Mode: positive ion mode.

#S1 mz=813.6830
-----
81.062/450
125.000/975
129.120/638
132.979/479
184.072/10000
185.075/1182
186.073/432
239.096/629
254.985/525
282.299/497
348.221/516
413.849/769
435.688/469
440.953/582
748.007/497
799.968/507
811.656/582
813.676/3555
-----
SM 42:2;O2, C47H93N2O6P, [M+H]+; sphingomyelin by its class-specific fragments. Observed at 11.1 min.
Peaks:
- 813.676 C47H94N2O6P+ (precursor)
- 184.072 C5H15NO4P+
- 132.979 C2H2N2O3P+
- 125.000 C2H6O4P+

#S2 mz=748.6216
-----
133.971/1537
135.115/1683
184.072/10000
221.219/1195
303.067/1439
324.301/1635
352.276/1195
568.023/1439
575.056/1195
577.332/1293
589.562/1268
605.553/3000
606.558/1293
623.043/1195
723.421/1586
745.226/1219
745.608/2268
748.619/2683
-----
Lipid: PC O-34:0 (C42H86NO7P, [M+H]+). Observed at 12.2 min.
Peaks:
- 748.619 C42H87NO7P+ (precursor)
- 605.553 C39H73O4+
- 589.562 C36H78O3P+
- 184.072 C5H15NO4P+
- 135.115 C10H15+

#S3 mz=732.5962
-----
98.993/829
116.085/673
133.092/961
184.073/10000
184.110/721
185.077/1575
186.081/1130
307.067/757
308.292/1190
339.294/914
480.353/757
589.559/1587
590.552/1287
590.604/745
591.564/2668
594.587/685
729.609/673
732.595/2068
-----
[M+H]+ of PC O-33:1, C41H82NO7P (rule-based lipid annotation). Sum composition; the individual chains are not resolved. Observed at 12.3 min.
Peaks:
- 732.595 C41H83NO7P+ (precursor)
- 590.552 C38H72NO3+
- 589.559 C39H73O3+
- 308.292 C20H38NO+
- 184.073 C5H15NO4P+

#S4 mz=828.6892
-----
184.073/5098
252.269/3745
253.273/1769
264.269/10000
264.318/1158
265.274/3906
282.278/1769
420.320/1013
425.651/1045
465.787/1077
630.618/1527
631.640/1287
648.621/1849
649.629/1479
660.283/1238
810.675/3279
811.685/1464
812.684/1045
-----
Level 3: PC O-40:2 | C48H94NO7P | [M+H]+. Observed at 12.3 min.
Peaks:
- 810.675 C48H93NO6P+ loss of H2O
- 649.629 C46H81O+
- 631.640 C43H83O2+
- 630.618 C42H80NO2+
- 420.320 C22H47NO4P+
- 282.278 C18H36NO+
- 264.269 C18H34N+
- 252.269 C17H34N+

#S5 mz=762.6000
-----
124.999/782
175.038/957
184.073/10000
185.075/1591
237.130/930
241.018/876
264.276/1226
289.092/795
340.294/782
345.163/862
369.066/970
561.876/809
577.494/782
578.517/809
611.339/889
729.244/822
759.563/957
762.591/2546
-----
phosphatidylcholine; PC 34:0; C42H84NO8P; [M+H]+. Observed at 12.6 min.
Peaks:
- 762.591 C42H85NO8P+ (precursor)
- 577.494 C33H70O5P+
- 237.130 C17H17O+
- 184.073 C5H15NO4P+
- 124.999 C2H6O4P+

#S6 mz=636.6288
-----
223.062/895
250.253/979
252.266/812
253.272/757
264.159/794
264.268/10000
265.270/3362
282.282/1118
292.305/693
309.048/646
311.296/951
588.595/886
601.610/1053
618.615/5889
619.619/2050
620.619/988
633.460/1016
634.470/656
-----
Level 3: Cer 18:1;O2/23:0 | C41H81NO3 | [M+H]+. Observed at 13.7 min.
Peaks:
- 618.615 C41H80NO2+ loss of H2O
- 311.296 C20H39O2+
- 264.268 C18H34N+
- 252.266 C17H34N+
- 250.253 C17H32N+

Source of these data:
Source given for the study: mixed oral bacterial isolates
Mass spectrometer: maXis
Sample metadata: medium: SHI medium with sucrose; material: biofilm extract
Study: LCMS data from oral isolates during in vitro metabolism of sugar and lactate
